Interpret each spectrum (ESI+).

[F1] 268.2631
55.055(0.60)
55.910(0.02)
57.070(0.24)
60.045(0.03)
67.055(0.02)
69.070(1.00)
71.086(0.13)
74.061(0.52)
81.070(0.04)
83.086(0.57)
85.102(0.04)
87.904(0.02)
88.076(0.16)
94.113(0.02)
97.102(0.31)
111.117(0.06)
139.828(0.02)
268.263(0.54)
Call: Ion C17H34NO+, likely [M+H]+ of C17H33NO; structure open. Estimated probability 0.94. Retention time: 5.6 min.
Ranked candidates for C17H33NO [M+H]+: 21% azacyclooctadecan-2-one, O=C1CCCCCCCCCCCCCCCCN1 | 79% other

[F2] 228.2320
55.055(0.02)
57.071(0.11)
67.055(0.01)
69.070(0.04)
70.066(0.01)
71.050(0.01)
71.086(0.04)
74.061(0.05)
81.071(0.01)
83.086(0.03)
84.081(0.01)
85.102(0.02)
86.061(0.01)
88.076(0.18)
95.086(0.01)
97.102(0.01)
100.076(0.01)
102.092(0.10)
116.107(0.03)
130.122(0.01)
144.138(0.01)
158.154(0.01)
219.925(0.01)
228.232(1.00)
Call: Main product ions: 102.092 C5H12NO+, 88.076 C4H10NO+, 74.061 C3H8NO+, 57.071 C4H9+. Tetradecanamide, CCCCCCCCCCCCCC(N)=O or a close isomer (C14H29NO, [M+H]+). Class: Fatty Acyls. Estimated probability 0.93. Retention time: 5.6 min.
Ranked candidates for C14H29NO [M+H]+: 93% Tetradecanamide, CCCCCCCCCCCCCC(N)=O | 7% other

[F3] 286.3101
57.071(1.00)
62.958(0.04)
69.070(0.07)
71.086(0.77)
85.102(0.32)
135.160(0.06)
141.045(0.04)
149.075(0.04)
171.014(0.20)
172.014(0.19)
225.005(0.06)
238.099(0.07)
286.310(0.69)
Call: Ion formula C18H40NO+; adduct and structure open. Estimated probability 1.00. Retention time: 5.6 min.

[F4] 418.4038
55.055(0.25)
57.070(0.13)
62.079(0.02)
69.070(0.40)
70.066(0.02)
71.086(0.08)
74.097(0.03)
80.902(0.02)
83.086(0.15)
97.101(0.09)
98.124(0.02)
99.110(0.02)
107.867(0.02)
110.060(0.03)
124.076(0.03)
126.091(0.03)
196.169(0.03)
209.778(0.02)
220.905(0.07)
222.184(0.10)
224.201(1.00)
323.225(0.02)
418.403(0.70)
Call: Ion formula C28H52NO+; adduct and structure open. Estimated probability 0.99. Retention time: 5.6 min.

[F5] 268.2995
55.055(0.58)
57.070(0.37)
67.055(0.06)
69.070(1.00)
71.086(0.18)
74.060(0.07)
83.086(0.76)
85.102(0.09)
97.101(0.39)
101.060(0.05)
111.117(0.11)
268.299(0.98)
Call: Ion formula C18H38N+; adduct and structure open. Estimated probability 1.00. Retention time: 5.6 min.

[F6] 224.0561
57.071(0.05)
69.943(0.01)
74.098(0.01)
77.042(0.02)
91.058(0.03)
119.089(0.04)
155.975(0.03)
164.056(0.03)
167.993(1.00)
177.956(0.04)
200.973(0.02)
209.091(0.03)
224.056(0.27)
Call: Fragments: 167.993 C7H6NS2+, 57.071 C4H9+. Ion C11H14NS2+, likely [M+H]+ of C11H13NS2; structure open. Class: Benzothiazoles. Estimated probability 0.94. Retention time: 5.7 min.
Ranked candidates for C11H13NS2 [M+H]+: 24% Butylcaptax, CCCCSc1nc2ccccc2s1 | 7% 2-tert-butylsulfanyl-1,3-benzothiazole, CC(C)(C)Sc1nc2ccccc2s1 | 5% 2-(2-methylpropylsulfanyl)-1,3-benzothiazole, CC(C)CSc1nc2ccccc2s1 | 64% other

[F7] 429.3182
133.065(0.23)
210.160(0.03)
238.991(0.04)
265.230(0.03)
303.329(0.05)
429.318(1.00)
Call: Unknown. Retention time: 5.7 min.

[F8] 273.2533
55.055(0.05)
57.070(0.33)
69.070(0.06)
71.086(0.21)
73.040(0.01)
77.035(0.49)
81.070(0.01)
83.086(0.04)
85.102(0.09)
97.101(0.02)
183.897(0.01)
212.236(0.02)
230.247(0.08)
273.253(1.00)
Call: Peaks explained: 230.247 C14H32NO+, 85.102 C6H13+, 71.086 C5H11+, 69.070 C5H9+, 57.070 C4H9+, 55.055 C4H7+. Ion formula C15H33N2O2+; adduct and structure open. Estimated probability 1.00. Retention time: 5.7 min.

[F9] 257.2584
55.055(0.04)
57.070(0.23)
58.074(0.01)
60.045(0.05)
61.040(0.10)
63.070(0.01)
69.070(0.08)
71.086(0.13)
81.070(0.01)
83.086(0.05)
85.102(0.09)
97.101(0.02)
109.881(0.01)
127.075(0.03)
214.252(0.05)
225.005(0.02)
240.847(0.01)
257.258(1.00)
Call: Ion C15H33N2O+, likely [M+H]+ of C15H32N2O; structure open. Estimated probability 0.91. Retention time: 5.7 min.
Ranked candidates for C15H32N2O [M+H]+: 6% tetradecylurea, CCCCCCCCCCCCCCNC(N)=O | 6% 12-methyltridecylurea, CC(C)CCCCCCCCCCCNC(N)=O | 6% N-methyl-N-tetradecylnitrous amide, CCCCCCCCCCCCCCN(C)N=O | 82% other

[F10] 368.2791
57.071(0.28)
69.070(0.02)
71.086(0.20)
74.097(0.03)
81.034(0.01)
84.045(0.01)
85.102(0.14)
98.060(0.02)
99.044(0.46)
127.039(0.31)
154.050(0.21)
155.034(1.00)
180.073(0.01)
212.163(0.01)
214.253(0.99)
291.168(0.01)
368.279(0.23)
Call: Main product ions: 214.253 C14H32N+, 155.034 C7H7O4+. Ion formula C21H38NO4+; adduct and structure open. Estimated probability 0.99. Retention time: 5.7 min.

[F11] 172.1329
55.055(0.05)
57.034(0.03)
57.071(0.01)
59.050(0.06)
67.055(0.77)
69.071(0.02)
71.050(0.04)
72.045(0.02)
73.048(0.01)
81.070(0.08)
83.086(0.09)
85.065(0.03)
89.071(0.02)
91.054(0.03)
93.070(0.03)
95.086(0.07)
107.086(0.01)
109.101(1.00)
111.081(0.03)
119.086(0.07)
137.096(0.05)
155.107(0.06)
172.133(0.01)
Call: Ion formula C9H18NO2+; adduct and structure open. Estimated probability 1.00. Retention time: 5.7 min.

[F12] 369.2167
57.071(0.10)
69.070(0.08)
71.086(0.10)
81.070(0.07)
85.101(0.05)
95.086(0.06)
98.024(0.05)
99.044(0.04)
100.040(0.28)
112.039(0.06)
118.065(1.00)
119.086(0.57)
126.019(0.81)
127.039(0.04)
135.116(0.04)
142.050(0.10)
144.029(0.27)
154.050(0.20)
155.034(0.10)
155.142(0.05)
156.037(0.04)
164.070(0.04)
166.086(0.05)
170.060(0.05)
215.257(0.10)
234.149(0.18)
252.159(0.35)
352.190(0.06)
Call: Ion C22H29N2O3+, likely [M+H]+ of C22H28N2O3; structure open. Estimated probability 0.78. Retention time: 5.7 min.

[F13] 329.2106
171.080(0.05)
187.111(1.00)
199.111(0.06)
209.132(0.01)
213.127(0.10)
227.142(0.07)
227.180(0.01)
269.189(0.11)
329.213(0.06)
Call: Ion formula C21H29O3+; adduct and structure open. Estimated probability 1.00. Retention time: 5.7 min.

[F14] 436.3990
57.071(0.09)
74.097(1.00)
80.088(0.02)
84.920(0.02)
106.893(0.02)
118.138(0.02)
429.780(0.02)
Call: Not annotated. Retention time: 5.7 min.

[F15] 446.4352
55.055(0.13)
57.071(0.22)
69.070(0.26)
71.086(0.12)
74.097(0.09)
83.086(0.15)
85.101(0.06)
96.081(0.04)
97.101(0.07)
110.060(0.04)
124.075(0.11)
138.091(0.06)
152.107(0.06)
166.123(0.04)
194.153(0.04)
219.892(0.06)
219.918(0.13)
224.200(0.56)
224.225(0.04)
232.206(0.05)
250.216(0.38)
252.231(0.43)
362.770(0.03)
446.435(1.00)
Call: Assigned ions: 250.216 C16H28NO+, 224.200 C14H26NO+. Ion formula C30H56NO+; adduct and structure open. Estimated probability 0.96. Retention time: 5.7 min.

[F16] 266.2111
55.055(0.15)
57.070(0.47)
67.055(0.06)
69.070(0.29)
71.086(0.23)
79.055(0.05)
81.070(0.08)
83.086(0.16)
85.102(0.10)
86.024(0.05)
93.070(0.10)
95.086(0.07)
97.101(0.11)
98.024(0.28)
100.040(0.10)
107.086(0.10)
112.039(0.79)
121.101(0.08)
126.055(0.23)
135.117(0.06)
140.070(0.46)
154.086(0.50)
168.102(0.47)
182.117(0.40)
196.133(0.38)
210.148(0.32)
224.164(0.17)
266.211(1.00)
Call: Ion formula C16H28NO2+; adduct and structure open. Estimated probability 0.98. Retention time: 5.8 min.

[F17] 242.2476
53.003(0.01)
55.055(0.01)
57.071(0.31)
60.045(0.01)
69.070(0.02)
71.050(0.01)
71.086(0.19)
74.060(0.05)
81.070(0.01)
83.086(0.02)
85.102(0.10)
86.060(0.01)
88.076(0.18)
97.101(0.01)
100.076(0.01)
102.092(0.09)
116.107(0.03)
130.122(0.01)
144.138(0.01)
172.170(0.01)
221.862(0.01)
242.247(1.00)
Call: Main product ions: 88.076 C4H10NO+, 71.086 C5H11+, 57.071 C4H9+. Ion C15H32NO+, likely [M+H]+ of C15H31NO; structure open. Estimated probability 0.99. Retention time: 5.8 min.
Ranked candidates for C15H31NO [M+H]+: 21% Pentadecanamide, CCCCCCCCCCCCCCC(N)=O | 6% N-tridecylacetamide, CCCCCCCCCCCCCNC(C)=O | 73% other

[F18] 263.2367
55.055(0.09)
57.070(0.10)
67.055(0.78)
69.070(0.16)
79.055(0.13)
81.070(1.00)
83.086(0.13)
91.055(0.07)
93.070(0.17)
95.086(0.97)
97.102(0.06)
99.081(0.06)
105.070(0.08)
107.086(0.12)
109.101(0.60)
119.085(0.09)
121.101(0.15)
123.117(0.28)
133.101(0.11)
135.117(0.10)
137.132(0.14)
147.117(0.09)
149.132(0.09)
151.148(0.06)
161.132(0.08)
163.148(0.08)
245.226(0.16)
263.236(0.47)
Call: Ion formula C18H31O+; adduct and structure open. Estimated probability 1.00. Retention time: 5.8 min.

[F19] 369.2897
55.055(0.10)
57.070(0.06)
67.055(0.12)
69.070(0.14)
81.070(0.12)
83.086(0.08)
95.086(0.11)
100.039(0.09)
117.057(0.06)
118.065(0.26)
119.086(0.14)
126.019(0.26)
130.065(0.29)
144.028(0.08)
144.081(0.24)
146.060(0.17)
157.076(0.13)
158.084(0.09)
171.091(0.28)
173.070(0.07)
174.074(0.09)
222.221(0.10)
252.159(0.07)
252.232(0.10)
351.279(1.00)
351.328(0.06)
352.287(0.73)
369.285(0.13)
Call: Best ion formula, uncertain: C24H37N2O+. Estimated probability 0.64. Retention time: 5.8 min.

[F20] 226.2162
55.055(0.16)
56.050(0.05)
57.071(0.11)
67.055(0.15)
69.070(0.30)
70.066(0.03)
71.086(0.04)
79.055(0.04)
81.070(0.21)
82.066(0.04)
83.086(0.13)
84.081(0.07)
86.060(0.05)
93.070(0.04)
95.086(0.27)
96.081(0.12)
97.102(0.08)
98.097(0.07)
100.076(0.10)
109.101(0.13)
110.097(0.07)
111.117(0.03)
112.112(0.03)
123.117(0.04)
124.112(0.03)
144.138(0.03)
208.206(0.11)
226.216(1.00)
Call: Fragment formulas: 95.086 C7H11+, 69.070 C5H9+. Ion C14H28NO+, likely [M+H]+ of C14H27NO; structure open. Estimated probability 0.82. Retention time: 5.8 min.

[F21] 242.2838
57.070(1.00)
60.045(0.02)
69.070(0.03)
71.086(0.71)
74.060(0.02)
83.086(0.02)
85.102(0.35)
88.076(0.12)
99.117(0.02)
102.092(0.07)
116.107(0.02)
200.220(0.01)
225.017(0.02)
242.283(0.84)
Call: Ion formula C16H36N+; adduct and structure open. Class: Organonitrogen compounds. Estimated probability 1.00. Retention time: 5.8 min.

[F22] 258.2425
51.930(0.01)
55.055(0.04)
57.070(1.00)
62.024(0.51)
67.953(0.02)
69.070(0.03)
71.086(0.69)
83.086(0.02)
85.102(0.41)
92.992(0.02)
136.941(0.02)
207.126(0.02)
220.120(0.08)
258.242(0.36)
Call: Ion C15H32NO2+, likely [M+H]+ of C15H31NO2; structure open. Estimated probability 0.98. Retention time: 5.8 min.

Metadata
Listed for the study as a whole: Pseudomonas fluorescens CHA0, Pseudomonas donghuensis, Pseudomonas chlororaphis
Acquired on: Q Exactive HF
Preparation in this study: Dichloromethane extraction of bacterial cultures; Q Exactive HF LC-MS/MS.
Sample: extract: dichloromethane
Dataset: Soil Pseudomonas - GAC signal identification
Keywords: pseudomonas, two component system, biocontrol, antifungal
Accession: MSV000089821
